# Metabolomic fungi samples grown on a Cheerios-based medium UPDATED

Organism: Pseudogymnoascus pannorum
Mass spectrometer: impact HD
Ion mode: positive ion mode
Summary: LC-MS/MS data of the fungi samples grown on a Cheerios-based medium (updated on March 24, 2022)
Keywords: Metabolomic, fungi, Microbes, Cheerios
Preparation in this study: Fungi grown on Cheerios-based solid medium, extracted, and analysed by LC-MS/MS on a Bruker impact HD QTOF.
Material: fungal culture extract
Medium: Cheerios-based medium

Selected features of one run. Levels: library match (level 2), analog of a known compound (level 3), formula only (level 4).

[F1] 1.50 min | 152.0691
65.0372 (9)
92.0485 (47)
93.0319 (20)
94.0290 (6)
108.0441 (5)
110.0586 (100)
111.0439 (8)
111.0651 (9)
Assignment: Likely formula C8H9NO2 ([M+H]+, ion C8H10NO2+). Confidence 0.96.
Peaks: 111.0439 = C6H7O2+ (loss of C2H3N); 110.0586 = C6H8NO+ (loss of C2H2O); 108.0441 = C6H6NO+ (loss of C2H4O); 94.0290 = C5H4NO+ (loss of C3H6O); 93.0319 = C6H5O+ (loss of C2H5NO); 92.0485 = C6H6N+ (loss of C2H4O2); 65.0372 = C5H5+ (loss of C3H5NO2)
Chance of each structure for C8H9NO2 [M+H]+: Acetaminophen, CC(=O)Nc1ccc(O)cc1: 0.43; 2-Acetamidophenol, CC(=O)Nc1ccccc1O: 0.18; other: 0.39

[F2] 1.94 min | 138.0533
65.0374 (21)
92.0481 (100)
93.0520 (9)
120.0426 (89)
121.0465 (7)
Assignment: Level 2: 2-Aminobenzoic acid | C7H7NO2 | [M+H]+ | Nc1ccccc1C(=O)O The spectrum does not separate it from 2-Pyridylacetic acid (O=C(O)Cc1ccccn1). Belongs to Benzenoids / Benzene and substituted derivatives.
Peaks: 120.0426 = C7H6NO+ (loss of H2O); 92.0481 = C6H6N+ (loss of CH2O2); 65.0374 = C5H5+ (loss of C2H3NO2)

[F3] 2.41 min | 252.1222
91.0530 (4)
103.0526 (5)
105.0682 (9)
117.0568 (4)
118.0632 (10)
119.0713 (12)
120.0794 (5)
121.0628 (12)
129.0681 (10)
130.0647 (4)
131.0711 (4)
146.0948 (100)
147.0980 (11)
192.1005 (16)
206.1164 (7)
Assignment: Likely formula C13H17NO4 ([M+H]+, ion C13H18NO4+). Class: Carboxylic acids and derivatives. Confidence 1.00.
Peaks: 206.1164 = C12H16NO2+ (loss of CH2O2); 192.1005 = C11H14NO2+ (loss of C2H4O2); 146.0948 = C10H12N+; 130.0647 = C9H8N+; 129.0681 = C10H9+; 121.0628 = C8H9O+; 120.0794 = C8H10N+; 119.0713 = C8H9N+•; 118.0632 = C8H8N+; 105.0682 = C8H9+; 103.0526 = C8H7+; 91.0530 = C7H7+
Chance of each structure for C13H17NO4 [M+H]+: 1-methyl hydrogen 3-phenyl-2(s),2'(s)-iminodipropionate, COC(=O)C(Cc1ccccc1)NC(C)C(=O)O: 0.24; other: 0.76

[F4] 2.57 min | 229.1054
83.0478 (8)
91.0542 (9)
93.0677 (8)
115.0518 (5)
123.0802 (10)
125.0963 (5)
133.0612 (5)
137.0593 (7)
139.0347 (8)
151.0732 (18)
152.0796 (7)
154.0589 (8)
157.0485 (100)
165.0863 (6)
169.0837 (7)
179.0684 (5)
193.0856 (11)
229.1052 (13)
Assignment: Likely formula C11H16O5 ([M+H]+, ion C11H17O5+). Confidence 0.95.
Peaks: 229.1052 = C11H17O5+ precursor; 193.0856 = C11H13O3+ (loss of 2 H2O); 179.0684 = C10H11O3+ (loss of CH6O2); 169.0837 = C9H13O3+ (loss of C2H4O2); 157.0485 = C7H9O4+ (loss of C4H8O); 151.0732 = C9H11O2+ (loss of C2H6O3); 137.0593 = C8H9O2+ (loss of C3H8O3); 123.0802 = C8H11O+; 91.0542 = C7H7+; 83.0478 = C5H7O+
Chance of each structure for C11H16O5 [M+H]+: CCC(C)(O)c1oc(=O)cc(OC)c1CO (in silico): 0.15; other: 0.85

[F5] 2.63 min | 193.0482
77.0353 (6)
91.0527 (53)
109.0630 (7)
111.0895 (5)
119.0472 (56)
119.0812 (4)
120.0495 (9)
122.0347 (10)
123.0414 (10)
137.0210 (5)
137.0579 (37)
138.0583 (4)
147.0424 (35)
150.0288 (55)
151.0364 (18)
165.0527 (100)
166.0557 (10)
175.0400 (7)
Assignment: Likely formula C10H8O4 ([M+H]+, ion C10H9O4+). Confidence 0.73.
Peaks: 165.0527 = C9H9O3+ (loss of CO); 150.0288 = C8H6O3+•; 147.0424 = C9H7O2+ (loss of CH2O2); 137.0579 = C8H9O2+ (loss of C2O2); 137.0210 = C7H5O3+ (loss of C3H4O); 122.0347 = C7H6O2+•; 119.0472 = C8H7O+ (loss of C2H2O3); 109.0630 = C7H9O+ (loss of C3O3); 91.0527 = C7H7+
Chance of each structure for C10H8O4 [M+H]+: 7-hydroxy-7-methylisochromene-6,8-dione, CC1(O)C(=O)C=C2C=COC=C2C1=O: 0.05; 1H-2-benzopyran-1-one, 6,8-dihydroxy-3-methyl-, Cc1cc2cc(O)cc(O)c2c(=O)o1: 0.05; other: 0.90

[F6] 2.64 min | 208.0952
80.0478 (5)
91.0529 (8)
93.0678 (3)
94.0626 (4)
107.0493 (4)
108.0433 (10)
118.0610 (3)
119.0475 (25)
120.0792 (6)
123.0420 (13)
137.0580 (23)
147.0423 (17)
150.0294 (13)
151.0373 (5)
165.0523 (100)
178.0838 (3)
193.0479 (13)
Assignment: Ion formula C11H14NO3+; adduct and structure open. Confidence 0.99.
Peaks: 165.0523 = C9H9O3+ (loss of C2H5N); 151.0373 = C8H7O3+ (loss of C3H7N); 150.0294 = C8H6O3+•; 147.0423 = C9H7O2+ (loss of C2H7NO); 137.0580 = C8H9O2+ (loss of C3H5NO); 120.0792 = C8H10N+ (loss of C3H4O3); 119.0475 = C8H7O+ (loss of C3H7NO2); 108.0433 = C6H6NO+; 91.0529 = C7H7+; 80.0478 = C5H6N+

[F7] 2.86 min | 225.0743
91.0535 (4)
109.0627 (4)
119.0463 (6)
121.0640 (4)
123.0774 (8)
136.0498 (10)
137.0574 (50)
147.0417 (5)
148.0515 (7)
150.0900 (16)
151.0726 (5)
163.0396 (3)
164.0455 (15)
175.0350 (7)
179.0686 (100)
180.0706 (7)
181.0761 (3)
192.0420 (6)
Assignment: Likely formula C11H12O5 ([M+H]+, ion C11H13O5+). Confidence 0.87.
Peaks: 179.0686 = C10H11O3+ (loss of CH2O2); 164.0455 = C9H8O3+•; 147.0417 = C9H7O2+ (loss of C2H6O3); 137.0574 = C8H9O2+ (loss of C3H4O3); 136.0498 = C8H8O2+•; 109.0627 = C7H9O+; 91.0535 = C7H7+

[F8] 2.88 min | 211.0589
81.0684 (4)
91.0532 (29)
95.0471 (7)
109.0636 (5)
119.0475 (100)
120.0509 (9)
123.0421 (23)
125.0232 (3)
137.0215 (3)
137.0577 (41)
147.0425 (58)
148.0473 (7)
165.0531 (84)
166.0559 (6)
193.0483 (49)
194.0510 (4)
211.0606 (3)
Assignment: Likely formula C10H10O5 ([M+H]+, ion C10H11O5+). Class: Benzene and substituted derivatives. Confidence 0.98.
Peaks: 211.0606 = C10H11O5+ precursor; 193.0483 = C10H9O4+ (loss of H2O); 165.0531 = C9H9O3+ (loss of CH2O2); 147.0425 = C9H7O2+ (loss of CH2O2 + H2O); 137.0577 = C8H9O2+ (loss of C2H2O3); 119.0475 = C8H7O+ (loss of C2H4O4); 109.0636 = C7H9O+; 95.0471 = C6H7O+; 91.0532 = C7H7+

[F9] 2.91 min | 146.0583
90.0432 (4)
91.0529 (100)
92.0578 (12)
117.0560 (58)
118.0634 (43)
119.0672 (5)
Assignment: Ion formula C9H8NO+; adduct and structure open. Class: Indoles and derivatives. Confidence 1.00.
Peaks: 118.0634 = C8H8N+ (loss of CO); 117.0560 = C8H7N+•; 91.0529 = C7H7+ (loss of C2HNO)

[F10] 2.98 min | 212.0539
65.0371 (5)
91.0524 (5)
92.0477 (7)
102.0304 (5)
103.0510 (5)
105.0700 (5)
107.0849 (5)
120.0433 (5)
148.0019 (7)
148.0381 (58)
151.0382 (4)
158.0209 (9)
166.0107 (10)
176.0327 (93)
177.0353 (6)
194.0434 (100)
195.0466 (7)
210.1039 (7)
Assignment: Likely formula C9H9NO5 ([M+H]+, ion C9H10NO5+). Confidence 0.93.
Peaks: 194.0434 = C9H8NO4+ (loss of H2O); 176.0327 = C9H6NO3+ (loss of 2 H2O); 151.0382 = C8H7O3+ (loss of CH3NO2); 148.0381 = C8H6NO2+ (loss of CH2O2 + H2O); 120.0433 = C7H6NO+ (loss of C2H4O4); 105.0700 = C8H9+; 92.0477 = C6H6N+; 91.0524 = C7H7+; 65.0371 = C5H5+

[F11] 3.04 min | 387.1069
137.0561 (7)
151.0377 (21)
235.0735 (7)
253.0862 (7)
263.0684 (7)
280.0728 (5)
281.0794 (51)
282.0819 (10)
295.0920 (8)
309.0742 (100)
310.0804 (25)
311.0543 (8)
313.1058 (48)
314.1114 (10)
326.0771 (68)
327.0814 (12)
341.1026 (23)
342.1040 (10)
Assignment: Likely formula C20H18O8 ([M+H]+, ion C20H19O8+). Confidence 0.96.
Peaks: 326.0771 = C18H14O6+•; 313.1058 = C18H17O5+ (loss of C2H2O3); 311.0543 = C17H11O6+ (loss of C3H8O2); 309.0742 = C18H13O5+ (loss of C2H6O3); 295.0920 = C18H15O4+ (loss of C2H4O4); 281.0794 = C17H13O4+; 263.0684 = C17H11O3+; 235.0735 = C16H11O2+; 151.0377 = C8H7O3+

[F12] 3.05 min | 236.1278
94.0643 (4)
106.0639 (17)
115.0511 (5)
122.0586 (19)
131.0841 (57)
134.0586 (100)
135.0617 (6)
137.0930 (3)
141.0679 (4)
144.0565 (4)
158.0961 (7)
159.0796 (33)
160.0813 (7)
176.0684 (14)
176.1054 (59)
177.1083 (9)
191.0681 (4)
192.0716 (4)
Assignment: Likely formula C13H17NO3 ([M+H]+, ion C13H18NO3+). Confidence 0.94.
Peaks: 176.1054 = C11H14NO+ (loss of C2H4O2); 176.0684 = C10H10NO2+ (loss of C3H8O); 159.0796 = C11H11O+ (loss of C2H7NO2); 158.0961 = C11H12N+ (loss of C2H6O3); 134.0586 = C8H8NO+; 131.0841 = C10H11+; 122.0586 = C7H8NO+; 106.0639 = C7H8N+

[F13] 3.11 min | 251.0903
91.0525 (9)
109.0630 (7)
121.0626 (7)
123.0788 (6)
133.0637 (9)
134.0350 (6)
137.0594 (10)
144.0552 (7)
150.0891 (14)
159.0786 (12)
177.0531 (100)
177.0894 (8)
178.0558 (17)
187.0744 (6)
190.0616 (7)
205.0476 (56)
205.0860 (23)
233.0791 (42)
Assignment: Likely formula C13H14O5 ([M+H]+, ion C13H15O5+). Class: Coumarins and derivatives. Confidence 0.97.
Peaks: 233.0791 = C13H13O4+ (loss of H2O); 205.0476 = C11H9O4+ (loss of C2H6O); 187.0744 = C12H11O2+ (loss of CH2O2 + H2O); 177.0894 = C11H13O2+ (loss of C2H2O3); 177.0531 = C10H9O3+ (loss of C3H6O2); 159.0786 = C11H11O+ (loss of C2H4O4); 137.0594 = C8H9O2+; 133.0637 = C9H9O+; 123.0788 = C8H11O+; 121.0626 = C8H9O+; 109.0630 = C7H9O+; 91.0525 = C7H7+

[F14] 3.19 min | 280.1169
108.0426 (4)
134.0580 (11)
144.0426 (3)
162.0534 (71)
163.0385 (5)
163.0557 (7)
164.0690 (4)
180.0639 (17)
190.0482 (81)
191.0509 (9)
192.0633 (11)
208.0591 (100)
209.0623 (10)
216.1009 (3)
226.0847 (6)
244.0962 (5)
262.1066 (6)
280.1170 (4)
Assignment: Ion formula C14H18NO5+; adduct and structure open. Confidence 1.00.
Peaks: 280.1170 = C14H18NO5+ precursor; 262.1066 = C14H16NO4+ (loss of H2O); 244.0962 = C14H14NO3+ (loss of 2 H2O); 226.0847 = C14H12NO2+ (loss of 3 H2O); 208.0591 = C10H10NO4+ (loss of C4H8O); 192.0633 = C10H10NO3+ (loss of C4H8O2); 190.0482 = C10H8NO3+ (loss of C4H10O2); 180.0639 = C9H10NO3+; 163.0385 = C9H7O3+; 162.0534 = C9H8NO2+; 134.0580 = C8H8NO+; 108.0426 = C6H6NO+

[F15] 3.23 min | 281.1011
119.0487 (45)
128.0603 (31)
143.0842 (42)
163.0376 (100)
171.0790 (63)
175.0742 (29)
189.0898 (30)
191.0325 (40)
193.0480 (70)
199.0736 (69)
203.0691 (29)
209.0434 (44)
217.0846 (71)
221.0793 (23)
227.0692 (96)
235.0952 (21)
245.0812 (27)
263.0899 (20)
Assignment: Likely formula C14H16O6 ([M+H]+, ion C14H17O6+). Confidence 0.94.
Peaks: 263.0899 = C14H15O5+ (loss of H2O); 235.0952 = C13H15O4+ (loss of CH2O2); 227.0692 = C14H11O3+ (loss of 3 H2O); 221.0793 = C12H13O4+ (loss of C2H4O2); 217.0846 = C13H13O3+ (loss of CH2O2 + H2O); 209.0434 = C10H9O5+ (loss of C4H8O); 203.0691 = C12H11O3+ (loss of C2H6O3); 199.0736 = C13H11O2+ (loss of CH6O4); 193.0480 = C10H9O4+ (loss of C4H8O2); 191.0325 = C10H7O4+ (loss of C4H10O2); 189.0898 = C12H13O2+ (loss of C2H4O4); 175.0742 = C11H11O2+; 171.0790 = C12H11O+; 163.0376 = C9H7O3+; 143.0842 = C11H11+; 128.0603 = C10H8+•; 119.0487 = C8H7O+
Chance of each structure for C14H16O6 [M+H]+: Gravolenic acid, CC(C)(O)C1Cc2c(O)c(O)cc(C=CC(=O)O)c2O1: 0.11; other: 0.89

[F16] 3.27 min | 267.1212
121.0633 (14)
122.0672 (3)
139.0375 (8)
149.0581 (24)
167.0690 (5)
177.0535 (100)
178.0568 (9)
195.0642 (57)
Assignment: Ion formula C14H19O5+; adduct and structure open. Confidence 0.99.
Peaks: 195.0642 = C10H11O4+ (loss of C4H8O); 177.0535 = C10H9O3+ (loss of C4H10O2); 167.0690 = C9H11O3+; 149.0581 = C9H9O2+; 139.0375 = C7H7O3+; 121.0633 = C8H9O+

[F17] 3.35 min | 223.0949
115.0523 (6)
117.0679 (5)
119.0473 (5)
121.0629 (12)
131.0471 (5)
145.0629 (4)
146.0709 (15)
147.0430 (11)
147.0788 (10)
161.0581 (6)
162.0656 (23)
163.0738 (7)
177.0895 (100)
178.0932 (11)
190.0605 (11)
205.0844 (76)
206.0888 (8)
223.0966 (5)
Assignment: Likely formula C12H14O4 ([M+H]+, ion C12H15O4+). Confidence 0.99.
Peaks: 223.0966 = C12H15O4+ precursor; 205.0844 = C12H13O3+ (loss of H2O); 190.0605 = C11H10O3+•; 177.0895 = C11H13O2+ (loss of CH2O2); 163.0738 = C10H11O2+ (loss of C2H4O2); 162.0656 = C10H10O2+•; 161.0581 = C10H9O2+ (loss of C2H6O2); 147.0788 = C10H11O+ (loss of C2H4O3); 147.0430 = C9H7O2+ (loss of C3H8O2); 146.0709 = C10H10O+•; 145.0629 = C10H9O+ (loss of C2H6O3); 131.0471 = C9H7O+ (loss of C3H8O3); 121.0629 = C8H9O+; 119.0473 = C8H7O+; 117.0679 = C9H9+; 115.0523 = C9H7+
Chance of each structure for C12H14O4 [M+H]+: dimecrotic acid, COc1ccc(C(C)=CC(=O)O)c(OC)c1: 0.34; 3-ethyl-5,7-dimethoxy-3H-2-benzofuran-1-one, CCC1OC(=O)c2c(OC)cc(OC)cc21: 0.09; COc1cc2c(c(OC)c1)C(=O)OC(C)C2: 0.05; 5,7-dimethoxy-3,3-dimethyl-2-benzofuran-1-one, COc1cc(OC)c2c(c1)C(C)(C)OC2=O: 0.03; other: 0.49

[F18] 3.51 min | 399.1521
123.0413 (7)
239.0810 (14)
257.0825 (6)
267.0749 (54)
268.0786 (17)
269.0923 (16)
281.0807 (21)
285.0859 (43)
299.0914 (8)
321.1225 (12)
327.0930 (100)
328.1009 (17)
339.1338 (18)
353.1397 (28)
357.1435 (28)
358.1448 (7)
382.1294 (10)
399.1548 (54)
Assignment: Unassigned.

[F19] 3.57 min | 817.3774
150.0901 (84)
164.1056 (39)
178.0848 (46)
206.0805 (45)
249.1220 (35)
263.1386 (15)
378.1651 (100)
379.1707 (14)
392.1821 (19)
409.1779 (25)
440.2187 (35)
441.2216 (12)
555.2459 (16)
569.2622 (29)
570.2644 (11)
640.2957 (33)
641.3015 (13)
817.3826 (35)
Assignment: Likely formula C42H52N6O11 ([M+H]+, ion C42H53N6O11+). Class: Carboxylic acids and derivatives. Confidence 0.90.
Peaks: 263.1386 = C17H17N3+•; 249.1220 = C13H17N2O3+; 206.0805 = C11H12NO3+; 178.0848 = C10H12NO2+; 164.1056 = C10H14NO+; 150.0901 = C9H12NO+

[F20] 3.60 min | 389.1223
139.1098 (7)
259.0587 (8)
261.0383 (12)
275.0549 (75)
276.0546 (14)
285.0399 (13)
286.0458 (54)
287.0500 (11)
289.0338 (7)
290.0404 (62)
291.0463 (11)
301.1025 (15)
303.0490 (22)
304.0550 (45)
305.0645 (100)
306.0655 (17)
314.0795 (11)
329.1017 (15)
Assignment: Likely formula C20H20O8 ([M+H]+, ion C20H21O8+). Confidence 0.97.
Peaks: 305.0645 = C15H13O7+ (loss of C5H8O); 304.0550 = C15H12O7+•; 303.0490 = C15H11O7+ (loss of C5H10O); 301.1025 = C17H17O5+ (loss of C3H4O3); 290.0404 = C14H10O7+•; 286.0458 = C15H10O6+•; 261.0383 = C13H9O6+; 259.0587 = C14H11O5+; 139.1098 = C9H15O+
Chance of each structure for C20H20O8 [M+H]+: COc1c(O)c2c3c(c(O)cc(C)c3c1O)C(=O)C(O)(C(C)(C)C(C)=O)C2=O: 0.14; Isomer of aurantionone, COc1c(O)c2c3c(c(C)cc(O)c3c1O)C(=O)C(O)(C(C)(C)C(C)=O)C2=O: 0.14; peniciherqueinone, COc1c(O)c2c3c(c1O)C(=O)C1(O)C(=C3C(C)=C(O)C2=O)OC(C)C1(C)C: 0.04; other: 0.68

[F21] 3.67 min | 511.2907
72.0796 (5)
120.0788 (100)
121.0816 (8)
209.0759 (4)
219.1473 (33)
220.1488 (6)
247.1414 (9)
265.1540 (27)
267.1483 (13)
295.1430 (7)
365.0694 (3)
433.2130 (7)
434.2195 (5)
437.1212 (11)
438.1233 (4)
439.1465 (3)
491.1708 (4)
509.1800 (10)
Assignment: Likely formula C28H38N4O5 ([M+H]+, ion C28H39N4O5+). Class: Polypeptides. Confidence 0.95.
Peaks: 295.1430 = C18H19N2O2+; 267.1483 = C17H19N2O+; 265.1540 = C14H21N2O3+; 247.1414 = C14H19N2O2+; 219.1473 = C13H19N2O+; 120.0788 = C8H10N+; 72.0796 = C4H10N+
Chance of each structure for C28H38N4O5 [M+H]+: CC(C)C(N)C(=O)NC(Cc1ccccc1)C(=O)NC(Cc1ccccc1)C(=O)NC(C(=O)O)C(C)C (in silico): 0.20; Bilaid A, CC(C)C(NC(=O)C(N)Cc1ccccc1)C(=O)NC(C(=O)NC(Cc1ccccc1)C(=O)O)C(C)C: 0.05; other: 0.75

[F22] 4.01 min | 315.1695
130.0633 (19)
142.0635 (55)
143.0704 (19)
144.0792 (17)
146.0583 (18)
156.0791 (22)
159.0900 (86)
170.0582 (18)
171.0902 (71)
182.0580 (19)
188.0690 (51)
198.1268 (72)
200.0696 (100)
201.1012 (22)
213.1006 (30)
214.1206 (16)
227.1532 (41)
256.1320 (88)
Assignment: Likely formula C18H22N2O3 ([M+H]+, ion C18H23N2O3+). Confidence 1.00.
Peaks: 256.1320 = C16H18NO2+ (loss of C2H5NO); 227.1532 = C15H19N2+ (loss of C3H4O3); 214.1206 = C14H16NO+; 213.1006 = C13H13N2O+; 201.1012 = C12H13N2O+; 200.0696 = C12H10NO2+; 198.1268 = C14H16N+; 188.0690 = C11H10NO2+; 182.0580 = C12H8NO+; 171.0902 = C11H11N2+; 170.0582 = C11H8NO+; 159.0900 = C10H11N2+; 156.0791 = C11H10N+; 146.0583 = C9H8NO+; 144.0792 = C10H10N+; 142.0635 = C10H8N+; 130.0633 = C9H8N+

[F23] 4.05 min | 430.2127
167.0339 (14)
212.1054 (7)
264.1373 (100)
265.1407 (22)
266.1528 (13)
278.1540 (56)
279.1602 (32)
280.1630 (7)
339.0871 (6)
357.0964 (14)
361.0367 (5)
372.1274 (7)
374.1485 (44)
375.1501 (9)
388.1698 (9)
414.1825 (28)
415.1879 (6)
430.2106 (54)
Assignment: Likely formula C26H27N3O3 ([M+H]+, ion C26H28N3O3+). Confidence 0.95.
Peaks: 430.2106 = C26H28N3O3+ precursor; 374.1485 = C22H20N3O3+ (loss of C4H8); 279.1602 = C19H21NO+•; 266.1528 = C18H20NO+; 264.1373 = C18H18NO+; 212.1054 = C14H14NO+

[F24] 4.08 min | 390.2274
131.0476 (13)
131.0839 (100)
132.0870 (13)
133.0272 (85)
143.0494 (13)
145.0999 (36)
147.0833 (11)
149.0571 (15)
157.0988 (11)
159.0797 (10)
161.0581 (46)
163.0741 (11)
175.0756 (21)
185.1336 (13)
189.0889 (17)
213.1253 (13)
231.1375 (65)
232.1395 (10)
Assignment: Ion formula C22H32NO5+; adduct and structure open. Class: Naphthofurans. Confidence 1.00.
Peaks: 231.1375 = C15H19O2+; 213.1253 = C15H17O+; 189.0889 = C12H13O2+; 163.0741 = C10H11O2+; 161.0581 = C10H9O2+; 159.0797 = C11H11O+; 157.0988 = C12H13+; 145.0999 = C11H13+; 133.0272 = C8H5O2+; 131.0839 = C10H11+; 131.0476 = C9H7O+

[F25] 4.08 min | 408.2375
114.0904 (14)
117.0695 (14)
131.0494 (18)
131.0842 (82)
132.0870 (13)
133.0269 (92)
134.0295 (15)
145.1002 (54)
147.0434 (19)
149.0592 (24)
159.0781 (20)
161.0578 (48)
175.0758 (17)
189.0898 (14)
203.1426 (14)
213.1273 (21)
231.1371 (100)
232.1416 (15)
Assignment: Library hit: Berkedrimane B; C22H33NO6; [M+H]+; C12(C)C(OC(=O)C(NC(C)=O)C(C)C)CCC(C)(C)C1CC=C1C(=O)OCC12O. (Organoheterocyclic compounds / Naphthofurans).
Peaks: 231.1371 = C15H19O2+; 203.1426 = C14H19O+; 189.0898 = C12H13O2+; 161.0578 = C10H9O2+; 159.0781 = C11H11O+; 149.0592 = C9H9O2+; 147.0434 = C9H7O2+; 145.1002 = C11H13+; 133.0269 = C8H5O2+; 131.0842 = C10H11+; 117.0695 = C9H9+; 114.0904 = C6H12NO+ (*C(NC(C)=O)C(C)C)

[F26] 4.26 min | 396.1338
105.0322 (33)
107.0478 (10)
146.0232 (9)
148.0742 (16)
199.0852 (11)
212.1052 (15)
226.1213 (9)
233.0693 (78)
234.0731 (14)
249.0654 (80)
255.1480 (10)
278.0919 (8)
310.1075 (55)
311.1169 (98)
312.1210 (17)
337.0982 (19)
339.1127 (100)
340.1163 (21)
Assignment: Level 2: 6'-methyl-3-phenylspiro[oxirane-2,7'-quinazolino[3,2-a][1,4]benzodiazepine]-5',13'-dione | C24H17N3O3 | [M+H]+ | CN1C(=O)c2ccccc2-n2c(nc3ccccc3c2=O)C12OC2c1ccccc1. Belongs to Organoheterocyclic compounds / Pyrimidodiazepines.
Peaks: 311.1169 = C21H15N2O+ (loss of C3H3NO2); 310.1075 = C21H14N2O+•; 249.0654 = C15H9N2O2+; 233.0693 = C15H9N2O+; 148.0742 = C9H10NO+; 107.0478 = C7H7O+; 105.0322 = C7H5O+ benzoyl

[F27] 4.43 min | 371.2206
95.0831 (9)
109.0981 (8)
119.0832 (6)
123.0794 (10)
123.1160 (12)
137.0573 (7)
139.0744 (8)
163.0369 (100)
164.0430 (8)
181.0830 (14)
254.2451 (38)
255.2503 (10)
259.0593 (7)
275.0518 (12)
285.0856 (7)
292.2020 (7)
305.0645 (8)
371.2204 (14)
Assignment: Ion formula C23H31O4+; adduct and structure open. Confidence 0.96.
Peaks: 371.2204 = C23H31O4+ precursor; 181.0830 = C10H13O3+; 163.0369 = C9H7O3+; 139.0744 = C8H11O2+; 123.1160 = C9H15+; 123.0794 = C8H11O+

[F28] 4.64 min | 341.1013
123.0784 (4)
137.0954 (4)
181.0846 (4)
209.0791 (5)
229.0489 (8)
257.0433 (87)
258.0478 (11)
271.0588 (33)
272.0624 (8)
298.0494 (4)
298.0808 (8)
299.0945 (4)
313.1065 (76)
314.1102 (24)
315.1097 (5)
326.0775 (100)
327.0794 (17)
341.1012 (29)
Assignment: Ion formula C19H17O6+; adduct and structure open. Confidence 1.00.
Peaks: 341.1012 = C19H17O6+ precursor; 326.0775 = C18H14O6+•; 313.1065 = C18H17O5+ (loss of CO); 271.0588 = C15H11O5+ (loss of C4H6O); 257.0433 = C14H9O5+ (loss of C5H8O); 229.0489 = C13H9O4+; 209.0791 = C11H13O4+

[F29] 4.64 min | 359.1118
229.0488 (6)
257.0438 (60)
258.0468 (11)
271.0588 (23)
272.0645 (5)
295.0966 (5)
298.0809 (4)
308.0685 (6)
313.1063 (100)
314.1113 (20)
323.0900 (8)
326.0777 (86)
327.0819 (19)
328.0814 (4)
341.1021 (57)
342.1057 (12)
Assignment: Likely formula C19H18O7 ([M+H]+, ion C19H19O7+). Confidence 0.99.
Peaks: 326.0777 = C18H14O6+•; 323.0900 = C19H15O5+ (loss of 2 H2O); 313.1063 = C18H17O5+ (loss of CH2O2); 271.0588 = C15H11O5+ (loss of C4H8O2); 257.0438 = C14H9O5+; 229.0488 = C13H9O4+
